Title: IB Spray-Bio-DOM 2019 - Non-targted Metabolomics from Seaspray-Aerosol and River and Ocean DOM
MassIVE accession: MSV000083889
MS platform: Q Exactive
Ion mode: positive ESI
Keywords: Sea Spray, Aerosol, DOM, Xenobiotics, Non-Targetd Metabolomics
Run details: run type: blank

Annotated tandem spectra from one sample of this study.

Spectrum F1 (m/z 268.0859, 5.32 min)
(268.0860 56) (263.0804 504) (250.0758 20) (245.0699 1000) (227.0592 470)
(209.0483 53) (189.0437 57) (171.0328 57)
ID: Unassigned.

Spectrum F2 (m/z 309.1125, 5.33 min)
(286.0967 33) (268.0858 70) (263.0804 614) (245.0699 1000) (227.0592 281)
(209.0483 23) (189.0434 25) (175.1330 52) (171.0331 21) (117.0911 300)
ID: Not annotated.

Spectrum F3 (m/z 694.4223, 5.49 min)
(219.1228 34) (177.1121 41)(C8H17O4+) (133.0860 166)(C6H13O3+) (131.0703 52)(C6H11O3+) (89.0598 271)(C4H9O2+)
(87.0442 1000)(C4H7O2+)
ID: C30H64NO16+; most likely C30H60O16 as [M+NH4]+. No structure assigned. Class: Organooxygen compounds. (p = 0.98).
Possible structures for C30H60O16 [M+NH4]+ (probability): CC(=O)OCCOCCOCCOCCOCCOCCOCCOCCOCCOCCOCCOCCOCCOCCO (in silico), p=18%; something else, p=82%

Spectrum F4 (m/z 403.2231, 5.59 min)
(403.2229 1000)(C22H31N2O5+ (precursor)) (385.2125 32)(C22H29N2O4+ (H2O lost)) (375.2285 22) (236.1286 18) (208.1333 30)(C12H18NO2+ (C10H13NO3 lost))
(191.1064 15) (190.1226 21) (173.0961 115)(C12H13O+) (161.0961 105)(C11H13O+) (135.0804 687)(C9H11O+)
(107.0492 27) (102.0550 499)(C4H8NO2+)
ID: C22H31N2O5+; most likely C22H30N2O5 as [M+H]+. No structure assigned. Class: Benzene and substituted derivatives. (p = 0.96).
Possible structures for C22H30N2O5 [M+H]+ (probability): CC(C)(c1ccc(OCC(O)CN)cc1)c1ccc(OCC(O)CNC=O)cc1 (in silico), p=12%; something else, p=88%

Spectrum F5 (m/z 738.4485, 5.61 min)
(219.1228 29) (177.1124 53)(C8H17O4+) (133.0860 175)(C6H13O3+) (131.0703 49)(C6H11O3+) (89.0598 282)(C4H9O2+)
(87.0442 1000)(C4H7O2+)
ID: C32H68NO17+; most likely C32H64O17 as [M+NH4]+. No structure assigned. (p = 0.96).
Possible structures for C32H64O17 [M+NH4]+ (probability): CC(=O)OCCOCCOCCOCCOCCOCCOCCOCCOCCOCCOCCOCCOCCOCCOCCO, p=44%; something else, p=56%

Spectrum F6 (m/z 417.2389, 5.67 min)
(417.2410 1000)(C23H33N2O5+ (precursor)) (399.2292 56)(C23H31N2O4+ (H2O lost)) (375.2282 28) (208.1335 55)(C12H18NO2+) (190.1219 28)
(173.0962 82)(C12H13O+) (161.0961 44)(C11H13O+) (135.0805 445)(C9H11O+) (116.0707 861)(C5H10NO2+) (85.0650 21)
ID: C23H33N2O5+; most likely C23H32N2O5 as [M+H]+. No structure assigned. (p = 0.94).
Possible structures for C23H32N2O5 [M+H]+ (probability): CC(=O)NCC(O)COc1ccc(C(C)(C)c2ccc(OCC(O)CN)cc2)cc1 (in silico), p=16%; something else, p=84%

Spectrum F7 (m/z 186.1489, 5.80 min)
(186.1489 1000)(C10H20NO2+ (precursor)) (169.1218 41)(C10H17O2+ (NH3 lost)) (154.1227 323)(C9H16NO+ (CH4O lost)) (137.0961 896)(C9H13O+ (CH7NO lost)) (136.1121 84)(C9H14N+ (CH6O2 lost))
(134.0965 119)(C9H12N+ (CH8O2 lost)) (130.1590 588)(C8H20N+ (C2O2 lost)) (119.0856 494)(C9H11+ (CH9NO2 lost)) (112.1121 67)(C7H14N+ (C3H6O2 lost)) (109.1012 848)(C8H13+ (C2H7NO2 lost))
(100.0758 50)(C5H10NO+ (C5H10O lost)) (95.0856 763)(C7H11+ (C3H9NO2 lost)) (93.0699 236)(C7H9+ (C3H11NO2 lost)) (91.0543 230)(C7H7+ (C3H13NO2 lost)) (86.0602 37)(C4H8NO+ (C6H12O lost))
(84.9598 99) (81.0701 87)(C6H9+ (C4H11NO2 lost)) (79.0545 46)(C6H7+ (C4H13NO2 lost))
ID: The ion is C10H20NO2+. (p = 1.00)

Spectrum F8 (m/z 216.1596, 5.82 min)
(198.1852 272) (198.1488 1000)(C11H20NO2+ (H2O lost)) (180.1381 53)(C11H18NO+ (2 H2O lost)) (170.1539 95)(C10H20NO+ (CH2O2 lost)) (163.1118 42)(C11H15O+ (2 H2O + NH3 lost))
(153.1274 147)(C10H17O+ (CH5NO2 lost)) (152.1434 227)(C10H18N+ (CH2O2 + H2O lost)) (135.1168 265)(C10H15+ (CH7NO3 lost)) (121.1011 27) (111.1168 31)(C8H15+ (C3H7NO3 lost))
(107.0855 69)(C8H11+ (C3H11NO3 lost)) (100.0757 67)(C5H10NO+ (C6H12O2 lost)) (97.0648 55)(C6H9O+ (C5H13NO2 lost)) (95.0855 39)(C7H11+ (C4H11NO3 lost)) (93.0699 53)(C7H9+ (C4H13NO3 lost))
(86.0601 33) (81.0700 41)(C6H9+ (C5H13NO3 lost)) (79.0544 27)(C6H7+ (C5H15NO3 lost))
ID: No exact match. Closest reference: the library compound, CCCC(C)CC(CN)CC(=O)O ([M+H]+ 188.1645), shifted by +27.9949 (+CO). Formula C11H21NO3, [M+H]+. The scaffold is a hypothesis.

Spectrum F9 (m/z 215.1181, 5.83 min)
(215.1181 1000)(C13H15N2O+ (precursor)) (172.0758 52)(C11H10NO+ (C2H5N lost)) (169.1223 5) (151.1115 7) (146.0600 5)
(144.0806 6) (134.0601 175)(C8H8NO+ (C5H7N lost)) (121.0287 10) (119.0491 15)(C8H7O+ (C5H8N2 lost)) (116.0496 11)(C8H6N+ (C5H9NO lost))
(109.1013 5) (99.0442 8) (97.0647 12)(C6H9O+ (C7H6N2 lost)) (95.0858 8)(C7H11+ (C6H4N2O lost)) (91.0543 119)(C7H7+ (C6H8N2O lost))
(82.0653 42)(C5H8N+ (C8H7NO lost))
ID: C13H15N2O+; most likely C13H14N2O as [M+H]+. No structure assigned. (p = 0.91).
Possible structures for C13H14N2O [M+H]+ (probability): N#CCCCCN1Cc2ccccc2C1=O (in silico), p=20%; O=C1c2ccccc2CN=C2CCCCN12 (in silico), p=3%; something else, p=77%

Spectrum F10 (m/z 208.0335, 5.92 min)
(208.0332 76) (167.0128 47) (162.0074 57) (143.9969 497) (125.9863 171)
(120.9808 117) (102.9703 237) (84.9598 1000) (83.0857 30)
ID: No annotation.

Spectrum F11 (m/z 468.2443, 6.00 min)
(433.2072 394)(C20H33O10+ (H2O + NH3 lost)) (389.1822 89) (345.1553 47) (323.1701 36) (261.1336 155)(C12H21O6+)
(235.1185 37) (217.1074 1000)(C10H17O5+) (199.0963 68)(C10H15O4+) (173.0810 839)(C8H13O4+) (155.0704 776)(C8H11O3+)
(129.0547 93)(C6H9O3+) (127.0753 25) (111.0441 241)(C6H7O2+) (101.0597 54)(C5H9O2+) (89.0597 64)(C4H9O2+)
(87.0442 71)(C4H7O2+) (83.0493 45)(C5H7O+)
ID: C20H38NO11+; most likely C20H34O11 as [M+NH4]+. No structure assigned. (p = 0.97).
Possible structures for C20H34O11 [M+NH4]+ (probability): O=C(O)CCCCC(=O)OCCOCCOCCOCCOC(=O)CCCCC(=O)O, p=7%; O=C(CCCCC(=O)OCCOCCOC(=O)CCCCC(=O)OCCO)OCCO (in silico), p=5%; something else, p=88%

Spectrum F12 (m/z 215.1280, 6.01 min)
(215.1287 1000)(C11H19O4+ (precursor)) (197.1175 63) (179.1067 108) (169.1225 38) (161.0963 162)
(151.1119 523)(C10H15O+ (CH2O2 + H2O lost)) (143.0858 45) (133.1013 957)(C10H13+ (CH6O4 lost)) (131.0495 38) (123.1168 49)(C9H15+ (C2H4O4 lost))
(119.0855 51) (109.1013 234)(C8H13+ (C3H6O4 lost)) (107.0856 126)(C8H11+ (C3H8O4 lost)) (105.0699 104)(C8H9+ (C3H10O4 lost)) (95.0856 31)
(93.0701 58)(C7H9+ (C4H10O4 lost)) (91.0543 172)(C7H7+ (C4H12O4 lost)) (81.0701 60)(C6H9+ (C5H10O4 lost))
ID: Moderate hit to 2-Undecenedioic acid, O=C(O)C=CCCCCCCCC(=O)O; C11H18O4 as [M+H]+. The formula is firmer than the structure. (Lipids and lipid-like molecules > Fatty Acyls)

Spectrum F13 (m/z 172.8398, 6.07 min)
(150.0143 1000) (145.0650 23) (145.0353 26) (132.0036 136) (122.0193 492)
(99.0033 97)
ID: Unknown.

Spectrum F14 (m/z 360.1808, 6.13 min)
(360.1802 1000)(C20H26NO5+ (precursor)) (314.1743 77) (267.1382 259)(C18H19O2+ (C2H7NO3 lost)) (226.1069 41)(C11H16NO4+ (C9H10O lost)) (193.1123 20)
(193.0860 30) (192.1096 22) (173.0960 26) (135.0805 961)(C9H11O+) (133.0857 20)
(132.0656 255)(C5H10NO3+) (114.0551 95)(C5H8NO2+) (107.0493 79)(C7H7O+) (89.0596 38) (88.0394 272)(C3H6NO2+)
(87.0441 30) (86.0602 122)(C4H8NO+)
ID: C20H26NO5+; most likely C20H25NO5 as [M+H]+. No structure assigned. Class: Benzene and substituted derivatives. (p = 0.98).
Possible structures for C20H25NO5 [M+H]+ (probability): CC(C)(c1ccc(O)cc1)c1ccc(OCC(O)CNCC(=O)O)cc1 (in silico), p=16%; something else, p=84%

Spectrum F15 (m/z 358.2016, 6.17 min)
(358.2015 984)(C21H28NO4+ (precursor)) (305.1538 28) (208.1337 38) (191.1067 1000)(C12H15O2+ (C9H13NO2 lost)) (173.0960 86)(C12H13O+ (C9H15NO3 lost))
(161.0961 24) (147.0804 64)(C10H11O+) (135.0805 151)(C9H11O+)
ID: The ion is C21H28NO4+. Class: Benzene and substituted derivatives. (p = 1.00)

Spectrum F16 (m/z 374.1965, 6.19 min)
(374.1965 1000)(C21H28NO5+ (precursor)) (338.1744 15) (328.1909 644)(C20H26NO3+ (CH2O2 lost)) (267.1380 212)(C18H19O2+ (C3H9NO3 lost)) (241.1219 14)
(240.1230 30)(C12H18NO4+ (C9H10O lost)) (194.1172 20) (146.0813 138)(C6H12NO3+) (135.0805 693)(C9H11O+) (133.0648 22)
(128.0706 66)(C6H10NO2+) (107.0491 70)(C7H7O+) (102.0550 145)(C4H8NO2+) (100.0757 166)(C5H10NO+) (82.0653 39)(C5H8N+)
ID: C21H28NO5+; most likely C21H27NO5 as [M+H]+. No structure assigned. (p = 1.00).
Possible structures for C21H27NO5 [M+H]+ (probability): CC(NCC(O)COc1ccc(C(C)(C)c2ccc(O)cc2)cc1)C(=O)O (in silico), p=13%; something else, p=87%

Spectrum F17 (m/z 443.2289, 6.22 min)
(443.2294 1000)(C23H31N4O5+ (precursor)) (401.2080 97)(C22H29N2O5+ (CH2N2 lost)) (277.0963 40) (259.0852 71) (258.1245 24)(C14H16N3O2+ (C9H15NO3 lost))
(241.0755 19)(C17H9N2+) (216.1020 16) (209.1171 83)(C12H17O3+) (173.0961 36)(C12H13O+) (161.0963 12)
(135.0804 113)(C9H11O+) (101.0596 11) (99.0554 33)(C4H7N2O+) (89.0595 12) (86.0350 469)
ID: C23H31N4O5+; most likely C23H30N4O5 as [M+H]+. No structure assigned. (p = 0.96)

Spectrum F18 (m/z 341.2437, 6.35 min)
(341.2407 43)(C18H33N2O4+ (precursor)) (323.2337 110)(C18H31N2O3+ (H2O lost)) (318.1158 45) (306.2049 32) (305.2213 94)
(189.1123 23) (171.1493 728)(C9H19N2O+ (C9H14O3 lost)) (170.1180 50)(C9H16NO2+ (C9H17NO2 lost)) (168.1383 53)(C10H18NO+ (C8H15NO3 lost)) (154.1227 1000)(C9H16NO+ (C9H17NO3 lost))
(153.1389 41)(C9H17N2+ (C9H16O4 lost)) (137.0961 36) (135.0806 22) (125.0963 45)(C8H13O+) (109.1012 73)(C8H13+)
(107.0855 27) (97.1015 30)
ID: C18H33N2O4+; most likely C18H32N2O4 as [M+H]+. No structure assigned. (p = 0.88)

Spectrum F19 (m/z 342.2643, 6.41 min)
(342.2642 1000)(C19H36NO4+ (precursor)) (203.1274 20)(C10H19O4+ (C9H17N lost)) (172.1333 6) (154.1225 26)(C9H16NO+ (C10H20O3 lost)) (140.1434 128)(C9H18N+)
(139.1114 7) (123.1169 223)(C9H15+) (95.0856 11)(C7H11+) (84.0810 47)(C5H10N+) (81.0701 85)(C6H9+)
ID: The ion is C19H36NO4+. Class: Fatty Acyls. (p = 1.00)

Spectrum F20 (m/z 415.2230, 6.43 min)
(415.2232 1000)(C23H31N2O5+ (precursor)) (397.2127 32)(C23H29N2O4+ (H2O lost)) (383.1457 8) (234.1127 292)(C13H16NO3+ (C10H15NO2 lost)) (204.1385 7)
(173.0963 194)(C12H13O+) (161.0962 44)(C11H13O+) (155.0861 6) (147.0800 30)(C10H11O+) (145.1009 14)(C11H13+)
(145.0650 10) (135.0804 42)(C9H11O+) (100.0393 16)(C4H6NO2+) (88.0758 137)(C4H10NO+)
ID: C23H31N2O5+; most likely C23H30N2O5 as [M+H]+. No structure assigned. (p = 0.87)
